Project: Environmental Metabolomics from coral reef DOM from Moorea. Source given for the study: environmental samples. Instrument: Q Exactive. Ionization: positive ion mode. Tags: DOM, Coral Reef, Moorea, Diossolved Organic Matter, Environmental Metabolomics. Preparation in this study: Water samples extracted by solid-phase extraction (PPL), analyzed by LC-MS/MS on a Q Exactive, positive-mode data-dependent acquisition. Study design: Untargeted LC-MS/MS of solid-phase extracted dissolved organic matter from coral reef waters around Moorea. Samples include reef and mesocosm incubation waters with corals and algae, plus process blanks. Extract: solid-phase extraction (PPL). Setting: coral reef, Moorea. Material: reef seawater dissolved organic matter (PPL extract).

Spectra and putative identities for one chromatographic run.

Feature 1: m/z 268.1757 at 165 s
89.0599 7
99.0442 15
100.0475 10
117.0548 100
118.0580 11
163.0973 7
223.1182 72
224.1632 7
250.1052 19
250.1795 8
C11H26NO6+; most likely C11H22O6 as [M+NH4]+. No structure assigned. Likely class: Carboxylic acids and derivatives.
Ranked candidates for C11H22O6 [M+NH4]+: methyl 2-[2-[2-(2-ethoxyethoxy)ethoxy]ethoxy]acetate, CCOCCOCCOCCOCC(=O)OC (11%); not listed (89%)
Peaks: 223.1182 C9H19O6+ (C2H7N lost); 163.0973 C7H15O4+; 117.0548 C5H9O3+; 99.0442 C5H7O2+; 89.0599 C4H9O2+

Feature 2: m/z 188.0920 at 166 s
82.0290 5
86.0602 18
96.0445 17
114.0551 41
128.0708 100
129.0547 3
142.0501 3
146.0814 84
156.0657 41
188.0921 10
Ion formula C8H14NO4+; adduct and structure open.
Peaks: 188.0921 C8H14NO4+ precursor; 156.0657 C7H10NO3+ (CH4O lost); 146.0814 C6H12NO3+ (C2H2O lost); 128.0708 C6H10NO2+ (C2H4O2 lost); 114.0551 C5H8NO2+ (C3H6O2 lost); 96.0445 C5H6NO+ (C3H8O3 lost); 86.0602 C4H8NO+; 82.0290 C4H4NO+

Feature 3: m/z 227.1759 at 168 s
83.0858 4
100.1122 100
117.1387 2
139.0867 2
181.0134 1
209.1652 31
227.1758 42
Ion formula C12H23N2O2+; adduct and structure open.
Peaks: 227.1758 C12H23N2O2+ precursor; 209.1652 C12H21N2O+ (H2O lost); 100.1122 C6H14N+

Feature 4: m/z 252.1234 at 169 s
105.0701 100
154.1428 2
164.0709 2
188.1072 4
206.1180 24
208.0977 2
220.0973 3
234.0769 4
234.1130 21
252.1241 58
C13H18NO4+; most likely C13H17NO4 as [M+H]+. No structure assigned. Likely class: Carboxylic acids and derivatives.
Ranked candidates for C13H17NO4 [M+H]+: 2-(2-phenylethylamino)pentanedioic acid, O=C(O)CCC(NCCc1ccccc1)C(=O)O (in silico) (10%); not listed (90%)
Peaks: 252.1241 C13H18NO4+ precursor; 234.1130 C13H16NO3+ (H2O lost); 206.1180 C12H16NO2+ (CH2O2 lost); 105.0701 C8H9+

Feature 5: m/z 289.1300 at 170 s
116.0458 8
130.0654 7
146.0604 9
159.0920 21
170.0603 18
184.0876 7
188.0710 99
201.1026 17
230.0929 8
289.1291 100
C14H17N4O3+; most likely C14H16N4O3 as [M+H]+. No structure assigned. Likely class: Carboxylic acids and derivatives.
Peaks: 289.1291 C14H17N4O3+ precursor; 230.0929 C12H12N3O2+ (C2H5NO lost); 201.1026 C12H13N2O+ (C2H4N2O2 lost); 188.0710 C11H10NO2+; 184.0876 C11H10N3+; 170.0603 C11H8NO+; 159.0920 C10H11N2+; 146.0604 C9H8NO+; 130.0654 C9H8N+; 116.0458 C3H6N3O2+

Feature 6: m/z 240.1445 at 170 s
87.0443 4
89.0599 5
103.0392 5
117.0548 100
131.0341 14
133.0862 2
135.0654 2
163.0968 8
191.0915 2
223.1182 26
Ion formula C9H22NO6+; adduct and structure open. Likely class: Carboxylic acids and derivatives.
Peaks: 223.1182 C9H19O6+ (NH3 lost); 163.0968 C7H15O4+ (C2H7NO2 lost); 131.0341 C5H7O4+; 117.0548 C5H9O3+; 103.0392 C4H7O3+; 89.0599 C4H9O2+; 87.0443 C4H7O2+

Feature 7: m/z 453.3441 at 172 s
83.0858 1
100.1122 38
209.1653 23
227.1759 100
Ion formula C24H45N4O4+; adduct and structure open.
Peaks: 227.1759 C12H23N2O2+; 209.1653 C12H21N2O+; 100.1122 C6H14N+

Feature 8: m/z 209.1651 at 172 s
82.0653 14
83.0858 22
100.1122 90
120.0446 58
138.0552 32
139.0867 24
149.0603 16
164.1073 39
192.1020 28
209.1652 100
Ion formula C12H21N2O+; adduct and structure open.
Peaks: 209.1652 C12H21N2O+ precursor; 164.1073 C10H14NO+ (C2H7N lost); 139.0867 C7H11N2O+ (C5H10 lost); 100.1122 C6H14N+; 83.0858 C6H11+; 82.0653 C5H8N+

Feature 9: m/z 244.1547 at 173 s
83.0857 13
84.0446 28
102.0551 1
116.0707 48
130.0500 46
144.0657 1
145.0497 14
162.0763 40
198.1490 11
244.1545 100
Ion formula C12H22NO4+; adduct and structure open. Likely class: Carboxylic acids and derivatives.
Peaks: 244.1545 C12H22NO4+ precursor; 198.1490 C11H20NO2+ (CH2O2 lost); 162.0763 C6H12NO4+ (C6H10 lost); 145.0497 C6H9O4+ (C6H13N lost); 130.0500 C5H8NO3+; 116.0707 C5H10NO2+; 84.0446 C4H6NO+; 83.0857 C6H11+

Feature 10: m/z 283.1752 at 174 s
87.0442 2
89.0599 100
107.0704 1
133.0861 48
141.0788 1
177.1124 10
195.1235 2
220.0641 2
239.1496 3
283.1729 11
Hexaethylene glycol, C12H26O7, [M+H]+, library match (level 2). SMILES OCCOCCOCCOCCOCCOCCO. Belongs to Organic oxygen compounds > Organooxygen compounds.
Peaks: 283.1729 C12H27O7+ precursor; 239.1496 C10H23O6+ (C2H4O lost); 195.1235 C8H19O5+ (*OCCOCCOCCOCCO); 177.1124 C8H17O4+ (*CCOCCOCCOCCO); 133.0861 C6H13O3+ (*CCOCCOCCO); 89.0599 C4H9O2+ (*CCOCCO); 87.0442 C4H7O2+

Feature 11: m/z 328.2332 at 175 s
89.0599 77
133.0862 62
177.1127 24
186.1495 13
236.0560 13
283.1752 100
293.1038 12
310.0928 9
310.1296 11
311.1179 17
C14H34NO7+; most likely C14H30O7 as [M+NH4]+. No structure assigned. Likely class: Organooxygen compounds.
Peaks: 283.1752 C12H27O7+ (C2H7N lost); 177.1127 C8H17O4+; 133.0862 C6H13O3+; 89.0599 C4H9O2+

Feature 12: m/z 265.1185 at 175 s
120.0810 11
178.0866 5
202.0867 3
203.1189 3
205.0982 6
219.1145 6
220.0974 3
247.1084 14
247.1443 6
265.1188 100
Ion formula C13H17N2O4+; adduct and structure open.
Peaks: 265.1188 C13H17N2O4+ precursor; 247.1084 C13H15N2O3+ (H2O lost); 220.0974 C12H14NO3+ (CH3NO lost); 205.0982 C11H13N2O2+ (C2H4O2 lost); 203.1189 C12H15N2O+ (CH2O3 lost); 202.0867 C12H12NO2+ (CH5NO2 lost); 178.0866 C10H12NO2+ (C3H5NO2 lost); 120.0810 C8H10N+

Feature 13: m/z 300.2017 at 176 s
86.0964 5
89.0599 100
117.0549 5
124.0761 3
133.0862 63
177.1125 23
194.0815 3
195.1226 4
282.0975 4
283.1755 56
[M+NH4]+ of C12H26O7: Hexaethylene glycol, OCCOCCOCCOCCOCCOCCO. Likely class: Organooxygen compounds.
Ranked candidates for C12H26O7 [M+NH4]+: Hexaethylene glycol, OCCOCCOCCOCCOCCOCCO (92%); not listed (8%)
Peaks: 283.1755 C12H27O7+ (NH3 lost); 133.0862 C6H13O3+ (*CCOCCOCCO); 117.0549 C5H9O3+; 89.0599 C4H9O2+ (*CCOCCO)

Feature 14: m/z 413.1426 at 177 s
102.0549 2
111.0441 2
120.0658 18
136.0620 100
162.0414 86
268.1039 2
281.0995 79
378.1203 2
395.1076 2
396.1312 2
N6-Threonylcarbamoyladenosine, C15H20N6O8, [M+H]+, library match (level 2). SMILES CC(O)C(NC(=O)Nc1ncnc2c1ncn2C1OC(CO)C(O)C1O)C(=O)O. Compound class: Purine nucleosides.
Peaks: 281.0995 C10H13N6O4+ (*n1cnc2c(NC(=O)NC(C(=O)O)C(C)O)ncnc21); 162.0414 C6H4N5O+; 136.0620 C5H6N5+ protonated adenine; 120.0658 C4H10NO3+ (*NC(C(=O)O)C(C)O); 102.0549 C4H8NO2+

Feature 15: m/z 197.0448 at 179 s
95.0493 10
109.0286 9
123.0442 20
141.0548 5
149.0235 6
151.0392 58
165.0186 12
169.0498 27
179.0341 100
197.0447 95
C9H9O5+; most likely C9H8O5 as [M+H]+. No structure assigned.
Peaks: 197.0447 C9H9O5+ precursor; 179.0341 C9H7O4+ (H2O lost); 169.0498 C8H9O4+ (CO lost); 165.0186 C8H5O4+ (CH4O lost); 151.0392 C8H7O3+ (CH2O2 lost); 149.0235 C8H5O3+ (CH4O2 lost); 141.0548 C7H9O3+ (C2O2 lost); 123.0442 C7H7O2+ (C2H2O3 lost); 109.0286 C6H5O2+ (C3H4O3 lost); 95.0493 C6H7O+

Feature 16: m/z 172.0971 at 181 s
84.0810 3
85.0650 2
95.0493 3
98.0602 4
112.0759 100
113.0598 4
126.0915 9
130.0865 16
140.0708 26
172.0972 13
Ion formula C8H14NO3+; adduct and structure open.
Peaks: 172.0972 C8H14NO3+ precursor; 140.0708 C7H10NO2+ (CH4O lost); 130.0865 C6H12NO2+ (C2H2O lost); 126.0915 C7H12NO+ (CH2O2 lost); 112.0759 C6H10NO+ (C2H4O2 lost); 98.0602 C5H8NO+ (C3H6O2 lost)

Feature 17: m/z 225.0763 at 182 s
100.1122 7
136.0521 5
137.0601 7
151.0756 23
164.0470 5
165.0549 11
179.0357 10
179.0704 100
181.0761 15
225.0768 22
C11H13O5+; most likely C11H12O5 as [M+H]+. No structure assigned.
Peaks: 225.0768 C11H13O5+ precursor; 179.0704 C10H11O3+ (CH2O2 lost); 165.0549 C9H9O3+ (C2H4O2 lost); 151.0756 C9H11O2+ (C2H2O3 lost); 137.0601 C8H9O2+ (C3H4O3 lost)

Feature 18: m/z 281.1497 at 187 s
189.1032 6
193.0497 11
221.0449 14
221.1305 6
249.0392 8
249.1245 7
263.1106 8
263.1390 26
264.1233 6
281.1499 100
Ion formula C14H21N2O4+; adduct and structure open.
Peaks: 281.1499 C14H21N2O4+ precursor; 264.1233 C14H18NO4+ (NH3 lost); 263.1390 C14H19N2O3+ (H2O lost); 249.1245 C13H17N2O3+ (CH4O lost); 193.0497 C10H9O4+ (C4H12N2 lost); 189.1032 C11H13N2O+ (C3H8O3 lost)

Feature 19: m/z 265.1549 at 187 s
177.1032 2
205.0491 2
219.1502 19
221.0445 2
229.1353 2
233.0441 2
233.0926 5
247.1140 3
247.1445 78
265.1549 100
Ion formula C14H21N2O3+; adduct and structure open.
Ranked candidates for C14H20N2O3 [M+H]+: CC(C)C(NC(=O)CNCc1ccccc1)C(=O)O (5%); Phenylalanylvaline, CC(C)C(NC(=O)C(N)Cc1ccccc1)C(=O)O (4%); Valylphenylalanine, CC(C)C(N)C(=O)NC(Cc1ccccc1)C(=O)O (4%); not listed (87%)
Peaks: 265.1549 C14H21N2O3+ precursor; 247.1445 C14H19N2O2+ (H2O lost); 219.1502 C13H19N2O+ (CH2O2 lost)

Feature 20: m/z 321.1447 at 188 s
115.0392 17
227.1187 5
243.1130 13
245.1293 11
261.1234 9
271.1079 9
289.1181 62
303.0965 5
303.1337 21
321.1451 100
Ion formula C16H21N2O5+; adduct and structure open.
Peaks: 321.1451 C16H21N2O5+ precursor; 303.1337 C16H19N2O4+ (H2O lost); 289.1181 C15H17N2O4+ (CH4O lost); 271.1079 C15H15N2O3+ (CH6O2 lost); 261.1234 C14H17N2O3+ (C2H4O2 lost); 245.1293 C14H17N2O2+ (C2H4O3 lost); 243.1130 C14H15N2O2+ (C2H6O3 lost); 227.1187 C14H15N2O+ (C2H6O4 lost); 115.0392 C5H7O3+

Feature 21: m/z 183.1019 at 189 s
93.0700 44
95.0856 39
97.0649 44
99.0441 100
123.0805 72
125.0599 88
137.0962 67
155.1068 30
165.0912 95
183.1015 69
Ion formula C10H15O3+; adduct and structure open.
Peaks: 183.1015 C10H15O3+ precursor; 165.0912 C10H13O2+ (H2O lost); 155.1068 C9H15O2+ (CO lost); 137.0962 C9H13O+ (CH2O2 lost); 125.0599 C7H9O2+ (C3H6O lost); 123.0805 C8H11O+ (C2H4O2 lost); 99.0441 C5H7O2+ (C5H8O lost); 97.0649 C6H9O+ (C4H6O2 lost); 95.0856 C7H11+ (C3H4O3 lost); 93.0700 C7H9+ (C3H6O3 lost)

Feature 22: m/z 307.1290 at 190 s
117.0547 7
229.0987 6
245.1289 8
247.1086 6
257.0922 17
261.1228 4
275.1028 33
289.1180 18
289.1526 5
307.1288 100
Ion formula C15H19N2O5+; adduct and structure open.
Peaks: 307.1288 C15H19N2O5+ precursor; 289.1180 C15H17N2O4+ (H2O lost); 275.1028 C14H15N2O4+ (CH4O lost); 261.1228 C14H17N2O3+ (CH2O2 lost); 257.0922 C14H13N2O3+ (CH6O2 lost); 247.1086 C13H15N2O3+ (C2H4O2 lost); 245.1289 C14H17N2O2+ (CH2O3 lost); 117.0547 C5H9O3+

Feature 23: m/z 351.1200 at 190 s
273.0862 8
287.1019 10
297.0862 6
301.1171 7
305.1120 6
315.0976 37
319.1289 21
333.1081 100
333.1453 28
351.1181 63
Ion formula C16H19N2O7+; adduct and structure open.
Peaks: 351.1181 C16H19N2O7+ precursor; 333.1081 C16H17N2O6+ (H2O lost); 315.0976 C16H15N2O5+ (2 H2O lost)

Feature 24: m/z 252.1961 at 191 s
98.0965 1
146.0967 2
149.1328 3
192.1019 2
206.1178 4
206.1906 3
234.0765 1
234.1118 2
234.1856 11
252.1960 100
Ion formula C15H26NO2+; adduct and structure open.
Peaks: 252.1960 C15H26NO2+ precursor; 234.1856 C15H24NO+ (H2O lost); 206.1906 C14H24N+ (CH2O2 lost); 149.1328 C11H17+; 98.0965 C6H12N+

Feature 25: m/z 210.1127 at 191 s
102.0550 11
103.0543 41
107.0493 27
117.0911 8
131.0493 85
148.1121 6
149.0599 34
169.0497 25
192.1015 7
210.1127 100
C11H16NO3+; most likely C11H15NO3 as [M+H]+. No structure assigned.
Peaks: 210.1127 C11H16NO3+ precursor; 192.1015 C11H14NO2+ (H2O lost); 149.0599 C9H9O2+ (C2H7NO lost); 148.1121 C10H14N+ (CH2O3 lost); 131.0493 C9H7O+ (C2H9NO2 lost); 117.0911 C6H13O2+ (C5H3NO lost); 107.0493 C7H7O+; 103.0543 C8H7+; 102.0550 C4H8NO2+

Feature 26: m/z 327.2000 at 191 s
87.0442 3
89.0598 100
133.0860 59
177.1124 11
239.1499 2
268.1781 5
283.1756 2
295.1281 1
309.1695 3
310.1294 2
[M+H]+ of C14H30O8: heptaethylene glycol, OCCOCCOCCOCCOCCOCCOCCO. Likely class: Organooxygen compounds.
Ranked candidates for C14H30O8 [M+H]+: heptaethylene glycol, OCCOCCOCCOCCOCCOCCOCCO (98%); not listed (2%)
Peaks: 177.1124 C8H17O4+ (*CCOCCOCCOCCO); 133.0860 C6H13O3+ (*CCOCCOCCO); 89.0598 C4H9O2+ (*CCOCCO)

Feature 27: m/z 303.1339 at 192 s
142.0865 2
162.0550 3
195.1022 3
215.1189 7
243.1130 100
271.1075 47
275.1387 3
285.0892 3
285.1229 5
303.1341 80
Ion formula C16H19N2O4+; adduct and structure open.
Peaks: 303.1341 C16H19N2O4+ precursor; 285.1229 C16H17N2O3+ (H2O lost); 271.1075 C15H15N2O3+ (CH4O lost); 243.1130 C14H15N2O2+ (C2H4O2 lost); 215.1189 C13H15N2O+ (C3H4O3 lost)

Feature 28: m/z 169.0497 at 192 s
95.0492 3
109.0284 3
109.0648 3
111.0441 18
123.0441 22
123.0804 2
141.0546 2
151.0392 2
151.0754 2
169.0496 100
Ion formula C8H9O4+; adduct and structure open.
Peaks: 169.0496 C8H9O4+ precursor; 151.0392 C8H7O3+ (H2O lost); 141.0546 C7H9O3+ (CO lost); 123.0441 C7H7O2+ (CH2O2 lost); 111.0441 C6H7O2+ (C2H2O2 lost); 109.0284 C6H5O2+ (C2H4O2 lost); 95.0492 C6H7O+ (C2H2O3 lost)

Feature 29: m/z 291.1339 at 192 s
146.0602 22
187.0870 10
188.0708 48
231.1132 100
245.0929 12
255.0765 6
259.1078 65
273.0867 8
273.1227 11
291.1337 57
Ion formula C15H19N2O4+; adduct and structure open.
Peaks: 291.1337 C15H19N2O4+ precursor; 273.1227 C15H17N2O3+ (H2O lost); 259.1078 C14H15N2O3+ (CH4O lost); 245.0929 C13H13N2O3+ (C2H6O lost); 231.1132 C13H15N2O2+ (C2H4O2 lost); 188.0708 C11H10NO2+; 187.0870 C11H11N2O+; 146.0602 C9H8NO+

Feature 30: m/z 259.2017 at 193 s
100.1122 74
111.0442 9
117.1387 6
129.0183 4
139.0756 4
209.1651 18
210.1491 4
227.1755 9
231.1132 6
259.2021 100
C13H27N2O3+; most likely C13H26N2O3 as [M+H]+. No structure assigned. Likely class: Fatty Acyls.
Ranked candidates for C13H26N2O3 [M+H]+: methyl 6-(6-aminohexylamino)-6-oxohexanoate, COC(=O)CCCCC(=O)NCCCCCCN (45%); 7-(6-aminohexylamino)-7-oxoheptanoic acid, NCCCCCCNC(=O)CCCCCC(=O)O (18%); not listed (37%)
Peaks: 259.2021 C13H27N2O3+ precursor; 227.1755 C12H23N2O2+ (CH4O lost); 210.1491 C12H20NO2+ (CH7NO lost); 209.1651 C12H21N2O+ (CH6O2 lost); 139.0756 C8H11O2+; 117.1387 C6H17N2+; 111.0442 C6H7O2+; 100.1122 C6H14N+

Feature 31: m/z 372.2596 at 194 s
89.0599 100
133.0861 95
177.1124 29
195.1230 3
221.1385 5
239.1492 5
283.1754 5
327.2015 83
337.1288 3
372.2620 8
C16H38NO8+; most likely C16H34O8 as [M+NH4]+. No structure assigned. Likely class: Organooxygen compounds.
Ranked candidates for C16H34O8 [M+NH4]+: CCOCCOCCOCCOCCOCCOCCOCCO (20%); not listed (80%)
Peaks: 372.2620 C16H38NO8+ precursor; 327.2015 C14H31O8+ (C2H7N lost); 283.1754 C12H27O7+ (C4H11NO lost); 239.1492 C10H23O6+; 177.1124 C8H17O4+; 133.0861 C6H13O3+; 89.0599 C4H9O2+

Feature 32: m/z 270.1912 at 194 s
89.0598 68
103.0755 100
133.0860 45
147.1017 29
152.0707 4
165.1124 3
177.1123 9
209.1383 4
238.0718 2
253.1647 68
[M+NH4]+ of C11H24O6: 2,5,8,11,14-Pentaoxahexadecan-16-ol, COCCOCCOCCOCCOCCO. Likely class: Organooxygen compounds.
Ranked candidates for C11H24O6 [M+NH4]+: 2,5,8,11,14-Pentaoxahexadecan-16-ol, COCCOCCOCCOCCOCCO (95%); not listed (5%)
Peaks: 253.1647 C11H25O6+ (NH3 lost); 177.1123 C8H17O4+ (C3H11NO2 lost); 147.1017 C7H15O3+ (*CCOCCOCCOC); 133.0860 C6H13O3+; 103.0755 C5H11O2+ (*CCOCCOC); 89.0598 C4H9O2+

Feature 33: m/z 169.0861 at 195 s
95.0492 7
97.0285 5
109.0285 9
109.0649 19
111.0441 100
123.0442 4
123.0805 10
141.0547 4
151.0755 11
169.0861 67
C9H13O3+; most likely C9H12O3 as [M+H]+. No structure assigned.
Peaks: 169.0861 C9H13O3+ precursor; 151.0755 C9H11O2+ (H2O lost); 141.0547 C7H9O3+ (C2H4 lost); 123.0805 C8H11O+ (CH2O2 lost); 111.0441 C6H7O2+ (C3H6O lost); 109.0649 C7H9O+ (C2H4O2 lost); 109.0285 C6H5O2+ (C3H8O lost); 97.0285 C5H5O2+ (C4H8O lost); 95.0492 C6H7O+ (C3H6O2 lost)

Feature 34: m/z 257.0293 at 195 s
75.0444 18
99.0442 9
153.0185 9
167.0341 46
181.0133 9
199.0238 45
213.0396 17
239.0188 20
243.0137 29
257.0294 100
Ion formula C10H9O8+; adduct and structure open.
Peaks: 257.0294 C10H9O8+ precursor; 243.0137 C9H7O8+ (CH2 lost); 239.0188 C10H7O7+ (H2O lost); 213.0396 C9H9O6+ (CO2 lost); 199.0238 C8H7O6+ (C2H2O2 lost); 181.0133 C8H5O5+ (C2H4O3 lost); 167.0341 C8H7O4+ (C2H2O4 lost); 153.0185 C7H5O4+

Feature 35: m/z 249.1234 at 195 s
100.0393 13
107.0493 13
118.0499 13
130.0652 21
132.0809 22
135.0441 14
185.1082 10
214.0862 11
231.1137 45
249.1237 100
C13H17N2O3+; most likely C13H16N2O3 as [M+H]+. No structure assigned.
Peaks: 249.1237 C13H17N2O3+ precursor; 231.1137 C13H15N2O2+ (H2O lost); 214.0862 C13H12NO2+ (H2O + NH3 lost); 185.1082 C12H13N2+ (CH2O2 + H2O lost); 135.0441 C8H7O2+; 132.0809 C9H10N+; 130.0652 C9H8N+; 118.0499 C4H8NO3+; 107.0493 C7H7O+; 100.0393 C4H6NO2+

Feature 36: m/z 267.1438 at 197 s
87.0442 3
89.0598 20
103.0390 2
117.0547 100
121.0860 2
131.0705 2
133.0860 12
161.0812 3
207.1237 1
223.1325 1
C11H23O7+; most likely C11H22O7 as [M+H]+. No structure assigned. Likely class: Carboxylic acids and derivatives.
Ranked candidates for C11H22O7 [M+H]+: COC(=O)COCCOCCOCCOCCO (37%); not listed (63%)
Peaks: 133.0860 C6H13O3+; 117.0547 C5H9O3+; 89.0598 C4H9O2+

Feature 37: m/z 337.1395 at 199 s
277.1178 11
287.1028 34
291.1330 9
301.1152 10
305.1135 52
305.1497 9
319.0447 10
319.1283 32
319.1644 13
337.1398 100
Ion formula C16H21N2O6+; adduct and structure open.
Peaks: 337.1398 C16H21N2O6+ precursor; 319.1283 C16H19N2O5+ (H2O lost); 305.1135 C15H17N2O5+ (CH4O lost); 287.1028 C15H15N2O4+ (CH6O2 lost); 277.1178 C14H17N2O4+ (C2H4O2 lost)

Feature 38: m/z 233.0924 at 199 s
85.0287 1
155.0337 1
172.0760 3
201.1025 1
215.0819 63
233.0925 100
C12H13N2O3+; most likely C12H12N2O3 as [M+H]+. No structure assigned.
Ranked candidates for C12H12N2O3 [M+H]+: nalidixic acid, CCn1cc(C(=O)O)c(=O)c2ccc(C)nc21 (25%); COc1ccc2nc3n(c(=O)c2c1)CCC3O (7%); not listed (68%)
Peaks: 233.0925 C12H13N2O3+ precursor; 215.0819 C12H11N2O2+ (H2O lost); 172.0760 C11H10NO+ (CH3NO2 lost)
